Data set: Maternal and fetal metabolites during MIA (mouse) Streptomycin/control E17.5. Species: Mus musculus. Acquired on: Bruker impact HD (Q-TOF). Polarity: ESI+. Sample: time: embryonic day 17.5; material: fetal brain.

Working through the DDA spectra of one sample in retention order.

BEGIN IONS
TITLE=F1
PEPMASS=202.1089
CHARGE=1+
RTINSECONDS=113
202.1086 100 precursor
144.0672 18 C6H10NO3+
156.1019 12 C8H14NO2+
158.0811 9 C7H12NO3+
184.0970 5 C9H14NO3+
116.0711 5 C5H10NO2+
102.0554 3 C4H8NO2+
112.0766 3 C6H10NO+
160.0955 3
114.0905 2 C6H12NO+
140.0729 2 C7H10NO2+
156.0494 2
98.0607 2 C5H8NO+
142.0851 2
124.0751 2 C7H10NO+
138.0934 1 C8H12NO+
76.0362 1
167.0513 1
119.9105 1
196.9641 1
185.0597 1
159.0866 1
160.9719 1
161.1020 1
86.0965 1
84.0467 1
141.1111 1
128.0723 1
END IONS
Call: Composition C9H16NO4+; not identified further. Likely class: Carboxylic acids and derivatives. Estimated probability 1.00.

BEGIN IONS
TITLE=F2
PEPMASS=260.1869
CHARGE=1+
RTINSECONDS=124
260.1871 100 precursor
85.0294 14 C4H5O2+
201.1121 10 C10H17O4+
144.1002 3
219.0156 2
255.0395 2
105.9955 2
202.1412 1
223.1385 1
200.8802 1
202.1165 1
225.1186 1
201.1632 1
228.0271 1
86.0323 1
167.0261 1
242.1926 1
243.1192 1
131.0055 1
141.9267 1
201.1854 1 C12H25O2+
222.9971 1
174.9797 1
191.0042 1
167.1064 1 C10H15O2+
186.9699 1
248.1299 1
126.0244 1
END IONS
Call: Composition C13H26NO4+; not identified further. Likely class: Fatty Acyls. Estimated probability 0.96.

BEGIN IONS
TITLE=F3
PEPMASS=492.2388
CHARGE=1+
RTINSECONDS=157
492.2392 100 precursor
363.1969 55 C16H31N2O5S+
417.2067 18 C19H33N2O6S+
260.1715 17 C13H26NO2S+
216.0339 14 C8H10NO4S+
148.0435 13 C5H10NO2S+
364.1994 10
234.0443 10 C8H12NO5S+
130.0329 7 C5H8NOS+
144.0121 5 C5H6NO2S+
105.0005 5 C3H5O2S+
418.2114 4
346.1712 4 C16H28NO5S+
113.1331 3 C8H17+
365.1963 3
111.1171 3 C8H15+
251.0714 2
217.1255 2
233.0616 2
129.0671 2
116.0168 2
261.1719 2
305.0834 2
347.1735 1
217.0384 1
158.0283 1
429.2075 1
113.0052 1
END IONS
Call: Likely formula C21H37N3O8S ([M+H]+, ion C21H38N3O8S+). Likely class: Carboxylic acids and derivatives. Estimated probability 0.95.
